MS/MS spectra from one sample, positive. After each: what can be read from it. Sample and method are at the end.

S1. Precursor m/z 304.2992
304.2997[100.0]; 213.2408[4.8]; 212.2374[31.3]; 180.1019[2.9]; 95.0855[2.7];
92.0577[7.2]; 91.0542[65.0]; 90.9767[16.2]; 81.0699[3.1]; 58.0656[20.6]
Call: [M]+ of C21H38N: Benzododecinium, CCCCCCCCCCCC[N+](C)(C)Cc1ccccc1, or an isomer much like it. Class: Benzene and substituted derivatives. RT = 5.0 min.
Possible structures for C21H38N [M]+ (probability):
- Benzododecinium, CCCCCCCCCCCC[N+](C)(C)Cc1ccccc1 0.92
- other 0.08
Fragment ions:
- 304.2997 C21H38N+ precursor
- 212.2374 C14H30N+ (loss of C7H8)
- 95.0855 C7H11+
- 91.0542 C7H7+
- 81.0699 C6H9+
- 58.0656 C3H8N+

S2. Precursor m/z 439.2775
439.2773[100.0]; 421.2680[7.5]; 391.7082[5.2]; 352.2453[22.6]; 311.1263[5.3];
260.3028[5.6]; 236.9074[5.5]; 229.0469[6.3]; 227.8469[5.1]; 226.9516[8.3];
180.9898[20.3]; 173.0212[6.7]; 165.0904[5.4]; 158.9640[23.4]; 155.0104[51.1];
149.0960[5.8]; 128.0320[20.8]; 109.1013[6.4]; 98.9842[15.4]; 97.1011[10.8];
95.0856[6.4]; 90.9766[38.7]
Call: Likely formula C21H40N2O6 ([M+Na]+, ion C21H40N2NaO6+). RT = 5.2 min.
Fragment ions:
- 439.2773 C21H40N2NaO6+ precursor
- 421.2680 C21H38N2NaO5+ (loss of H2O)
- 352.2453 C18H35NNaO4+ (loss of C3H5NO2)
- 165.0904 C10H13O2+
- 149.0960 C10H13O+
- 128.0320 C3H7NNaO3+
- 109.1013 C8H13+
- 97.1011 C7H13+
- 95.0856 C7H11+

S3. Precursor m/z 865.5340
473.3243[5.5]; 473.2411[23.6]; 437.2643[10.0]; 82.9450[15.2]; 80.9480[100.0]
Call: No confident match or formula. RT = 5.0 min

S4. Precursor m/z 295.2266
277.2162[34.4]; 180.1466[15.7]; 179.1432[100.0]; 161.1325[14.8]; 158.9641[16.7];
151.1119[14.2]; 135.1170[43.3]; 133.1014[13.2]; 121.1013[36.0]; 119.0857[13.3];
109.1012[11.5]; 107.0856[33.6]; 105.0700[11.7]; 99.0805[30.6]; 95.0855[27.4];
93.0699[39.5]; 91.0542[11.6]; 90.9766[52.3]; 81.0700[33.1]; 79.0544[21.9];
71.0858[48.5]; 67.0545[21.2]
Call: Likely formula C18H30O3 ([M+H]+, ion C18H31O3+). RT = 5.5 min.
Fragment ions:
- 277.2162 C18H29O2+ (loss of H2O)
- 179.1432 C12H19O+
- 161.1325 C12H17+
- 151.1119 C10H15O+
- 135.1170 C10H15+
- 133.1014 C10H13+
- 121.1013 C9H13+
- 119.0857 C9H11+
- 109.1012 C8H13+
- 107.0856 C8H11+
- 105.0700 C8H9+
- 99.0805 C6H11O+
- 95.0855 C7H11+
- 93.0699 C7H9+
- 91.0542 C7H7+
- 81.0700 C6H9+
- 79.0544 C6H7+
- 71.0858 C5H11+
- 67.0545 C5H7+

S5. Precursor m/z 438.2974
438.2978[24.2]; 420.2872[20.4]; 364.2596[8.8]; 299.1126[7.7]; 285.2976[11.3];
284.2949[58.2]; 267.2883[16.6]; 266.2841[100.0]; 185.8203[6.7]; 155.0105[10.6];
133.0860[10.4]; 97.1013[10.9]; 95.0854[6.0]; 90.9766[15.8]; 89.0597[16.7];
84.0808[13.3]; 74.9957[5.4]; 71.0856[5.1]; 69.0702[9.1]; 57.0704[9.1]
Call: Level 3: C21H44NO6P | [M+H]+ | LPE O-16:1 or isomer. RT = 5.4 min.
Fragment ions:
- 438.2978 C21H45NO6P+ precursor
- 284.2949 C18H38NO+
- 266.2841 C18H36N+
- 155.0105 C3H8O5P+
- 97.1013 C7H13+
- 84.0808 C5H10N+

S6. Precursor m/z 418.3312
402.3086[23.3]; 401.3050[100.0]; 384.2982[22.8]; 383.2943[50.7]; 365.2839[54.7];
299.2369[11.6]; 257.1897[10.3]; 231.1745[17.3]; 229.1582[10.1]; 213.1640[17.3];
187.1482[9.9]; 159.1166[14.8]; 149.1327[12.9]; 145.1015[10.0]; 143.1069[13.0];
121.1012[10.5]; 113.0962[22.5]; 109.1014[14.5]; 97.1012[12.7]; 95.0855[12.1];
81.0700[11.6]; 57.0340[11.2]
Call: The ion is C26H44NO3+. Class: Steroids and steroid derivatives. RT = 5.7 min.
Fragment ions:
- 401.3050 C26H41O3+ (loss of NH3)
- 383.2943 C26H39O2+ (loss of H2O + NH3)
- 365.2839 C26H37O+ (loss of 2 H2O + NH3)
- 299.2369 C21H31O+
- 257.1897 C18H25O+
- 231.1745 C16H23O+
- 229.1582 C16H21O+
- 213.1640 C16H21+
- 187.1482 C14H19+
- 159.1166 C12H15+
- 149.1327 C11H17+
- 145.1015 C11H13+
- 143.1069 C8H15O2+
- 121.1012 C9H13+
- 113.0962 C7H13O+
- 109.1014 C8H13+
- 97.1012 C7H13+
- 95.0855 C7H11+
- 81.0700 C6H9+
- 57.0340 C3H5O+

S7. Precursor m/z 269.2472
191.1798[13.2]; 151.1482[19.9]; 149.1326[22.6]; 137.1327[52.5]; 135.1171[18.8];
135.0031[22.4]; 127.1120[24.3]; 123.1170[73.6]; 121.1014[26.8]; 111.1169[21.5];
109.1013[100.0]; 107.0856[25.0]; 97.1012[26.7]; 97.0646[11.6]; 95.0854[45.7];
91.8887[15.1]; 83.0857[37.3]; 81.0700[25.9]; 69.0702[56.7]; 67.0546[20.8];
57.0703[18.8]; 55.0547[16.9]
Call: Likely formula C17H32O2 ([M+H]+, ion C17H33O2+). RT = 5.7 min.
Possible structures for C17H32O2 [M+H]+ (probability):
- CC(O)CC1C(C)(O)CCC2C(C)(C)CCCC21C 0.16
- other 0.84
Fragment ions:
- 191.1798 C14H23+ (loss of C3H10O2)
- 151.1482 C11H19+
- 137.1327 C10H17+
- 135.1171 C10H15+
- 127.1120 C8H15O+
- 123.1170 C9H15+
- 121.1014 C9H13+
- 111.1169 C8H15+
- 109.1013 C8H13+
- 107.0856 C8H11+
- 97.1012 C7H13+
- 97.0646 C6H9O+
- 95.0854 C7H11+
- 83.0857 C6H11+
- 81.0700 C6H9+
- 69.0702 C5H9+
- 67.0546 C5H7+
- 57.0703 C4H9+
- 55.0547 C4H7+

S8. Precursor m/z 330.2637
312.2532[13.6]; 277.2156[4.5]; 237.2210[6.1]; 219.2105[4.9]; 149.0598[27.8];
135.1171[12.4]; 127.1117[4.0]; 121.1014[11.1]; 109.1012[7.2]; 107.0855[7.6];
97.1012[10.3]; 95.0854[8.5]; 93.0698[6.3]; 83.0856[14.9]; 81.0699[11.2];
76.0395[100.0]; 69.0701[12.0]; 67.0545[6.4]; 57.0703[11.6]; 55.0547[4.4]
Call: [M+H]+, C18H35NO4, CCCCCCCCCCCCCC(O)CC(=O)NCC(=O)O, 3-hydroxyhexadecanoyl glycine [level 2] Chain, branch and double-bond positions are not determined. RT = 5.5 min.
Fragment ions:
- 312.2532 C18H34NO3+ (loss of H2O)
- 237.2210 C16H29O+ (loss of C2H7NO3)
- 219.2105 C16H27+
- 135.1171 C10H15+
- 121.1014 C9H13+
- 109.1012 C8H13+
- 107.0855 C8H11+
- 97.1012 C7H13+
- 95.0854 C7H11+
- 93.0698 C7H9+
- 83.0856 C6H11+
- 81.0699 C6H9+
- 76.0395 C2H6NO2+
- 69.0701 C5H9+
- 67.0545 C5H7+
- 57.0703 C4H9+
- 55.0547 C4H7+

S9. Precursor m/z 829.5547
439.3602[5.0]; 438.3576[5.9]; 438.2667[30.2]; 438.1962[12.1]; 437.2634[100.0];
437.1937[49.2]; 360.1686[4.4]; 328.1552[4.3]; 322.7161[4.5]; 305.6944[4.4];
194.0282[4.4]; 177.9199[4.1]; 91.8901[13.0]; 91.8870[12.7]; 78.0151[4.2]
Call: No confident match or formula. RT = 5.0 min

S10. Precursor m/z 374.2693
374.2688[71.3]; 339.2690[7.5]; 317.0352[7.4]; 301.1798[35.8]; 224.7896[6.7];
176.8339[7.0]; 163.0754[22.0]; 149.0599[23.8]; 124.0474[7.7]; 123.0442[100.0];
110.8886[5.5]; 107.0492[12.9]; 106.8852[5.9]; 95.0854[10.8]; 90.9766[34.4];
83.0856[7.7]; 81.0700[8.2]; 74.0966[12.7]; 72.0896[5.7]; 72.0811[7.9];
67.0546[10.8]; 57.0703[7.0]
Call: Likely formula C23H35NO3 ([M+H]+, ion C23H36NO3+). Class: Phenols. RT = 5.3 min.
Possible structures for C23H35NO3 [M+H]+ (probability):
- CC(C)CNC(=O)C=CC=CCCCCCCCCc1ccc(O)c(O)c1 (in silico) 0.20
- other 0.80
Fragment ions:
- 374.2688 C23H36NO3+ precursor
- 301.1798 C19H25O3+ (loss of C4H11N)
- 163.0754 C10H11O2+
- 149.0599 C9H9O2+
- 123.0442 C7H7O2+
- 107.0492 C7H7O+
- 95.0854 C7H11+
- 83.0856 C6H11+
- 81.0700 C6H9+
- 74.0966 C4H12N+
- 72.0811 C4H10N+
- 67.0546 C5H7+
- 57.0703 C4H9+

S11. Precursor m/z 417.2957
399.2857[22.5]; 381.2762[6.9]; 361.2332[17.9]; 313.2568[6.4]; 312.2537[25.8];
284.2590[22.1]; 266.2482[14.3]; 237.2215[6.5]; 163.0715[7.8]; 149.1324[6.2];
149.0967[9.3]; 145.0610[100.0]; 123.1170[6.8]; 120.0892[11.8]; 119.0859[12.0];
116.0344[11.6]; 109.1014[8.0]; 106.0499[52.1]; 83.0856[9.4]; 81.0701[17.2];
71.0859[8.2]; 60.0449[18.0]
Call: Likely formula C21H40N2O6 ([M+H]+, ion C21H41N2O6+). Class: Carboxylic acids and derivatives. RT = 5.1 min.
Possible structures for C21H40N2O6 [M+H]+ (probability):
- CCCCCCCCCCCCCC(O)CC(=O)NCC(=O)NC(CO)C(=O)O (in silico) 0.15
- CC(C)CCCCCCCCCCC(O)CC(=O)NCC(=O)NC(CO)C(=O)O (in silico) 0.06
- other 0.79
Fragment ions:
- 399.2857 C21H39N2O5+ (loss of H2O)
- 381.2762 C21H37N2O4+ (loss of 2 H2O)
- 361.2332 C17H33N2O6+ (loss of C4H8)
- 312.2537 C18H34NO3+
- 284.2590 C17H34NO2+
- 266.2482 C17H32NO+
- 237.2215 C16H29O+
- 163.0715 C5H11N2O4+
- 149.1324 C11H17+
- 149.0967 C10H13O+
- 145.0610 C5H9N2O3+
- 123.1170 C9H15+
- 119.0859 C9H11+
- 116.0344 C4H6NO3+
- 109.1014 C8H13+
- 106.0499 C3H8NO3+
- 83.0856 C6H11+
- 81.0701 C6H9+
- 71.0859 C5H11+
- 60.0449 C2H6NO+

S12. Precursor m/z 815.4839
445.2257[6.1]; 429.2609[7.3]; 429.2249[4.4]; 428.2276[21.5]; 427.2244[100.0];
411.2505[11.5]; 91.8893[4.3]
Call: Unknown. RT = 4.8 min

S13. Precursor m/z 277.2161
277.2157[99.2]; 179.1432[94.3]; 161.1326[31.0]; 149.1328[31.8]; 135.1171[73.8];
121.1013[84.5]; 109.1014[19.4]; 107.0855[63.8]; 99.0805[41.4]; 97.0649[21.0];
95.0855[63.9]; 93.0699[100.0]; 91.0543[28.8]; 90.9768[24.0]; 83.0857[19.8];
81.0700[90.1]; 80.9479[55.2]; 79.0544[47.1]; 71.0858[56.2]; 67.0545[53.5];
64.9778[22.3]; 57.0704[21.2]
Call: The ion is C18H29O2+. RT = 5.6 min.
Fragment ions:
- 277.2157 C18H29O2+ precursor
- 179.1432 C12H19O+ (loss of C6H10O)
- 161.1326 C12H17+
- 149.1328 C11H17+
- 135.1171 C10H15+
- 121.1013 C9H13+
- 109.1014 C8H13+
- 107.0855 C8H11+
- 99.0805 C6H11O+
- 97.0649 C6H9O+
- 95.0855 C7H11+
- 93.0699 C7H9+
- 91.0543 C7H7+
- 83.0857 C6H11+
- 81.0700 C6H9+
- 79.0544 C6H7+
- 71.0858 C5H11+
- 67.0545 C5H7+
- 57.0704 C4H9+

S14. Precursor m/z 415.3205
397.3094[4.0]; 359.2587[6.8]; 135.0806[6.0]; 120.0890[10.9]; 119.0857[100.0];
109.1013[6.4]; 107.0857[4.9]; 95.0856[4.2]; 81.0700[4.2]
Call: The ion is C27H43O3+. RT = 4.9 min.
Fragment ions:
- 397.3094 C27H41O2+ (loss of H2O)
- 359.2587 C23H35O3+ (loss of C4H8)
- 135.0806 C9H11O+
- 119.0857 C9H11+
- 109.1013 C8H13+
- 107.0857 C8H11+
- 95.0856 C7H11+
- 81.0700 C6H9+

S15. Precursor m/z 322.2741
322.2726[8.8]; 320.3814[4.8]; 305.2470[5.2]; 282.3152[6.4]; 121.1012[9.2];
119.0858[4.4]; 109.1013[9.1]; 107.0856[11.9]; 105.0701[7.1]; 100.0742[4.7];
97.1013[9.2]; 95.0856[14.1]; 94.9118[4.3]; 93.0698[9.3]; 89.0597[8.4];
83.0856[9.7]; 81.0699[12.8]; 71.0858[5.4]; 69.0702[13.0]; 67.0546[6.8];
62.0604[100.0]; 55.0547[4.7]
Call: N-acylethanolamine; NAE 18:3; C20H35NO2; [M+H]+. RT = 5.6 min.
Fragment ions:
- 322.2726 C20H36NO2+ precursor
- 305.2470 C20H33O2+ (loss of NH3)
- 121.1012 C9H13+
- 119.0858 C9H11+
- 109.1013 C8H13+
- 107.0856 C8H11+
- 105.0701 C8H9+
- 97.1013 C7H13+
- 95.0856 C7H11+
- 93.0698 C7H9+
- 83.0856 C6H11+
- 81.0699 C6H9+
- 71.0858 C5H11+
- 69.0702 C5H9+
- 67.0546 C5H7+
- 62.0604 C2H8NO+
- 55.0547 C4H7+

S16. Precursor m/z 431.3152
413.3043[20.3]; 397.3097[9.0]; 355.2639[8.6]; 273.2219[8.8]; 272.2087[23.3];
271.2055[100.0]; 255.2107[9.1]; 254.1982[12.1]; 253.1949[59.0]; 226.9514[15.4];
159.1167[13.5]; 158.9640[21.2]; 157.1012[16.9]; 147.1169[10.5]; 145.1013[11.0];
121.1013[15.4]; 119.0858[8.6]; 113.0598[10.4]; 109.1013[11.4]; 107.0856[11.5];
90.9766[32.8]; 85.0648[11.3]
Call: Likely formula C27H42O4 ([M+H]+, ion C27H43O4+). Class: Steroids and steroid derivatives. RT = 5.5 min.
Fragment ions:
- 413.3043 C27H41O3+ (loss of H2O)
- 355.2639 C24H35O2+ (loss of C3H8O2)
- 273.2219 C19H29O+
- 271.2055 C19H27O+
- 255.2107 C19H27+
- 253.1949 C19H25+
- 159.1167 C12H15+
- 157.1012 C12H13+
- 147.1169 C11H15+
- 145.1013 C11H13+
- 121.1013 C9H13+
- 119.0858 C9H11+
- 113.0598 C6H9O2+
- 109.1013 C8H13+
- 107.0856 C8H11+
- 85.0648 C5H9O+

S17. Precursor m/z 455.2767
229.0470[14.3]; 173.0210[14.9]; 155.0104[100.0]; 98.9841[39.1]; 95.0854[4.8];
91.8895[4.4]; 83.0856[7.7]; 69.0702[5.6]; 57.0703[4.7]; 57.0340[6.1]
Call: Likely formula C21H43O8P ([M+H]+, ion C21H44O8P+). Class: Glycerophospholipids. RT = 5.4 min.
Fragment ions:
- 229.0470 C6H14O7P+
- 173.0210 C3H10O6P+
- 155.0104 C3H8O5P+
- 98.9841 H4O4P+
- 95.0854 C7H11+
- 83.0856 C6H11+
- 69.0702 C5H9+
- 57.0703 C4H9+
- 57.0340 C3H5O+

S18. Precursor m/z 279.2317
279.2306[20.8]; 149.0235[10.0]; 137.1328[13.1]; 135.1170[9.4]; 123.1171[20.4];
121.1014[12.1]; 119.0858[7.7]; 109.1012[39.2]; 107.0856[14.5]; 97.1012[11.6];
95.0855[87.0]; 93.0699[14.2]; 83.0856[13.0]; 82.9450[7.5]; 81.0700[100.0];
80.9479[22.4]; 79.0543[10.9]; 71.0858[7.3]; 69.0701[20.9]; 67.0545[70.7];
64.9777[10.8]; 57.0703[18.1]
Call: The ion is C18H31O2+. Class: Fatty Acyls. RT = 5.2 min.
Fragment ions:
- 279.2306 C18H31O2+ precursor
- 137.1328 C10H17+
- 135.1170 C10H15+
- 123.1171 C9H15+
- 121.1014 C9H13+
- 119.0858 C9H11+
- 109.1012 C8H13+
- 107.0856 C8H11+
- 97.1012 C7H13+
- 95.0855 C7H11+
- 93.0699 C7H9+
- 83.0856 C6H11+
- 81.0700 C6H9+
- 79.0543 C6H7+
- 71.0858 C5H11+
- 69.0701 C5H9+
- 67.0545 C5H7+
- 57.0703 C4H9+

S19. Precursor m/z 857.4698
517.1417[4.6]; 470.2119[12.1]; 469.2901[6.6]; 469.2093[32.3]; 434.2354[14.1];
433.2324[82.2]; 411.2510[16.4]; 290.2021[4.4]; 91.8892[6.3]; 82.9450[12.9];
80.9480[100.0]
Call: No annotation. RT = 4.8 min

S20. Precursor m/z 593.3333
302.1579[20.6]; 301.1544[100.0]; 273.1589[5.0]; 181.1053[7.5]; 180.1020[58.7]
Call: The ion is C33H45N4O6+. Class: Tetrapyrroles and derivatives. RT = 5.7 min.
Fragment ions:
- 301.1544 C17H21N2O3+
- 273.1589 C16H21N2O2+
- 180.1020 C10H14NO2+

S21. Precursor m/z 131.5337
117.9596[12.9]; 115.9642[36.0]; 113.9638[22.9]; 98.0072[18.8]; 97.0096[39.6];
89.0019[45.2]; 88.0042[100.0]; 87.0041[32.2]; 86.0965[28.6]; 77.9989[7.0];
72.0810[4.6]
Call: No annotation. RT = 5.7 min

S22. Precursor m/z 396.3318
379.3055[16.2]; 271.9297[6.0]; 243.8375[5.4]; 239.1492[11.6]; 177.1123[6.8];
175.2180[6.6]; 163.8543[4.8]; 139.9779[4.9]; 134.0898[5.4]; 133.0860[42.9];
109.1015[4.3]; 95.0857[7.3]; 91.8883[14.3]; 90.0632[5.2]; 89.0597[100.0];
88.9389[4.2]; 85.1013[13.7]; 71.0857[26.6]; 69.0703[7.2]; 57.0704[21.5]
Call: Likely formula C20H42O6 ([M+NH4]+, ion C20H46NO6+). Class: Organooxygen compounds. RT = 5.4 min.
Possible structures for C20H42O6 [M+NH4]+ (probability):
- 2-[2-[2-[2-(2-decoxyethoxy)ethoxy]ethoxy]ethoxy]ethanol, CCCCCCCCCCOCCOCCOCCOCCOCCO 0.52
- CCCCC(C)CCCCOCCOCCOCCOCCOCCO 0.06
- CCCCCCC(C)CCOCCOCCOCCOCCOCCO 0.05
- CC(C)CCCCCCCOCCOCCOCCOCCOCCO 0.04
- CCCCCC(C)CCCOCCOCCOCCOCCOCCO 0.04
- other 0.29
Fragment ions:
- 379.3055 C20H43O6+ (loss of NH3)
- 239.1492 C10H23O6+
- 177.1123 C8H17O4+
- 133.0860 C6H13O3+
- 109.1015 C8H13+
- 95.0857 C7H11+
- 89.0597 C4H9O2+
- 85.1013 C6H13+
- 71.0857 C5H11+
- 69.0703 C5H9+
- 57.0704 C4H9+

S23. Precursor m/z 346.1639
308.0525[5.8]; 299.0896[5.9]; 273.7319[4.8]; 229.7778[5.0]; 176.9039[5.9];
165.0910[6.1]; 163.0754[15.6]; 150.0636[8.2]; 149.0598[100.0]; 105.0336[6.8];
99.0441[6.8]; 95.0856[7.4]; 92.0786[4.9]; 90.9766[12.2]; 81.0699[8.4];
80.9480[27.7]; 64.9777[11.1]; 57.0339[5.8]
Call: Likely formula C19H20O5 ([M+NH4]+, ion C19H24NO5+). RT = 5.1 min.
Possible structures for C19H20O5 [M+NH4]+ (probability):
- 3-(2-benzoyloxyethoxy)propyl benzoate, O=C(OCCCOCCOC(=O)c1ccccc1)c1ccccc1 0.29
- 2-(2-benzoyloxypropoxy)ethyl benzoate, CC(COCCOC(=O)c1ccccc1)OC(=O)c1ccccc1 0.20
- 2-(1-benzoyloxypropan-2-yloxy)ethyl benzoate, CC(COC(=O)c1ccccc1)OCCOC(=O)c1ccccc1 0.06
- other 0.45
Fragment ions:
- 165.0910 C10H13O2+
- 163.0754 C10H11O2+
- 149.0598 C9H9O2+
- 105.0336 C7H5O+
- 99.0441 C5H7O2+
- 95.0856 C7H11+
- 81.0699 C6H9+
- 57.0339 C3H5O+

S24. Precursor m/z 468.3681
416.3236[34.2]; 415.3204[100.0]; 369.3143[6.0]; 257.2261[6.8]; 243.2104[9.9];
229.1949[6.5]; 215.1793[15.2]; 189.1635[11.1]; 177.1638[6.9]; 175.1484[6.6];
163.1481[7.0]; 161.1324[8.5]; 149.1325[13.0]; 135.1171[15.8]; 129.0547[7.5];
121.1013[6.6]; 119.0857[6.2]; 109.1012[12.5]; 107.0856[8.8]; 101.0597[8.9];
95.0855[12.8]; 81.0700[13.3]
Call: Likely formula C27H46O5 ([M+NH4]+, ion C27H50NO5+). RT = 5.2 min.
Fragment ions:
- 415.3204 C27H43O3+ (loss of 2 H2O + NH3)
- 369.3143 C26H41O+ (loss of CH9NO4)
- 257.2261 C19H29+
- 243.2104 C18H27+
- 229.1949 C17H25+
- 215.1793 C16H23+
- 189.1635 C14H21+
- 177.1638 C13H21+
- 175.1484 C13H19+
- 163.1481 C12H19+
- 161.1324 C12H17+
- 149.1325 C11H17+
- 135.1171 C10H15+
- 129.0547 C6H9O3+
- 121.1013 C9H13+
- 119.0857 C9H11+
- 109.1012 C8H13+
- 107.0856 C8H11+
- 101.0597 C5H9O2+
- 95.0855 C7H11+
- 81.0700 C6H9+

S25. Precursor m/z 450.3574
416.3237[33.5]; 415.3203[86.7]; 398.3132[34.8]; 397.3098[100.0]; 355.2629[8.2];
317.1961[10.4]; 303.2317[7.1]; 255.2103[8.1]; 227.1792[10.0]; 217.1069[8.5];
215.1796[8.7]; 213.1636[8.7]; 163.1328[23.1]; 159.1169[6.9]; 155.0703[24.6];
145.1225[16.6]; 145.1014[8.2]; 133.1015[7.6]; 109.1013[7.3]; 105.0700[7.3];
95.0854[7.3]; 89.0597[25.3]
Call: Likely formula C27H44O4 ([M+NH4]+, ion C27H48NO4+). RT = 5.5 min.
Fragment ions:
- 415.3203 C27H43O3+ (loss of H2O + NH3)
- 397.3098 C27H41O2+ (loss of 2 H2O + NH3)
- 355.2629 C24H35O2+ (loss of C3H13NO2)
- 303.2317 C20H31O2+
- 227.1792 C17H23+
- 215.1796 C16H23+
- 213.1636 C16H21+
- 163.1328 C8H19O3+
- 159.1169 C12H15+
- 155.0703 C8H11O3+
- 145.1225 C8H17O2+
- 145.1014 C11H13+
- 133.1015 C10H13+
- 109.1013 C8H13+
- 105.0700 C8H9+
- 95.0854 C7H11+

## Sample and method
Organism: Homo sapiens
Instrument: Q Exactive
Clinical group: schizophrenia
Material: stool
Method: positive mode, Q Exactive
Data set: Schizophrenia and aging study
